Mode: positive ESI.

{"SpectrumId": "S1", "PrecursorMz": 413.2373, "ChargeState": "1+", "ions": [[87.0433,999,"C4H7O2+"],[89.0595,338,"C4H9O2+"],[133.0872,230],[177.1085,224],[327.2063,200],[131.0729,121],[366.6915,112],[302.1804,94],[413.2364,94,"C18H37O10+ (precursor)"],[411.2429,92],[219.1270,83],[411.2083,83],[153.0328,81],[115.0750,79,"C6H11O2+"],[358.1918,79],[175.1335,72,"C9H19O3+"],[193.1131,72],[241.0728,72]]}
Composition C18H37O10+; not identified further. Confidence 0.92. RT 3.0 min.

{"SpectrumId": "S2", "PrecursorMz": 353.1566, "ChargeState": "1+", "ions": [[353.1558,999,"C16H26NaO7+ (precursor)"],[293.1354,151,"C14H22NaO5+ (loss of C2H4O2)"],[151.1112,100,"C10H15O+"],[235.1353,88],[233.1139,63,"C12H18NaO3+ (loss of C4H8O4)"],[175.1115,44,"C12H15O+ (loss of C4H11NaO6)"],[173.0928,36,"C10H14NaO+ (loss of C6H12O6)"],[295.1542,31,"C16H23O5+ (loss of H3NaO2)"],[133.1029,27],[134.1101,27],[109.1021,22],[171.8733,22],[81.0703,21,"C6H9+"],[211.1343,21],[351.1760,17],[254.9298,16],[83.0107,15,"C2H4NaO2+"],[269.1683,13]]}
Composition C16H26NaO7+; not identified further. Confidence 0.91. RT 4.3 min.

{"SpectrumId": "S3", "PrecursorMz": 429.3206, "ChargeState": "1+", "ions": [[267.2678,999,"C18H35O+ (loss of C6H10O5)"],[429.3170,737,"C24H45O6+ (precursor)"],[127.0389,618,"C6H7O3+"],[411.3117,316,"C24H43O5+ (loss of H2O)"],[145.0499,310,"C6H9O4+"],[97.1021,233],[85.1012,221,"C6H13+"],[109.1022,196],[268.2682,171],[99.0444,142,"C5H7O2+"],[285.2839,133],[81.0726,131],[412.3121,129],[153.1636,117,"C11H21+"],[81.0313,110],[123.1174,106,"C9H15+"],[427.3173,106],[427.2771,102]]}
Composition C24H45O6+; not identified further. Confidence 0.98. RT 6.5 min.

{"SpectrumId": "S4", "PrecursorMz": 463.3780, "ChargeState": "1+", "ions": [[427.3553,999,"C29H47O2+ (loss of 2 H2O)"],[165.0916,492,"C10H13O2+"],[428.3602,408],[117.0886,141],[205.1235,123],[427.2967,108],[175.1124,98,"C12H15O+"],[446.3615,96],[125.1398,94],[231.1351,94],[226.7754,90],[371.2968,90],[256.2371,72],[445.3674,72,"C29H49O3+ (loss of H2O)"],[97.1018,71,"C7H13+"],[290.2369,69],[203.1369,67],[429.3633,65]]}
Composition C29H51O4+; not identified further. Class: Steroids and steroid derivatives. Confidence 0.92. RT 7.5 min.

{"SpectrumId": "S5", "PrecursorMz": 533.4429, "ChargeState": "1+", "ions": [[339.3269,999,"C22H43O2+ (loss of C8H18O5)"],[340.3269,201],[227.1987,133,"C14H27O2+"],[228.2034,58],[282.2798,57],[531.3406,47],[515.4266,34],[118.0961,32],[533.4402,30,"C30H61O7+ (precursor)"],[117.0938,27],[341.3357,26],[133.0843,24],[339.2699,22],[137.1350,21],[234.1808,21],[89.0595,19],[530.2104,19],[85.1039,19]]}
Likely formula C30H60O7 ([M+H]+, ion C30H61O7+). Confidence 0.95. RT 8.7 min.
Chance of each structure for C30H60O7 [M+H]+: CCCCCCCCCCCCCCCCCCCC(=O)OCCOCCOCCOCCOCCO (in silico), p=0.15 | other, p=0.85

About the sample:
Organism: Homo sapiens
Acquired on: maXis
Study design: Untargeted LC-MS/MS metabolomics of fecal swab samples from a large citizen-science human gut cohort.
Sample metadata: material: feces; extract: 90% ethanol, resuspended in 50% methanol; clinical group: unhealthy (not otherwise specified)
Project: AmericanGut3K dataset
Keywords: Fecal
MassIVE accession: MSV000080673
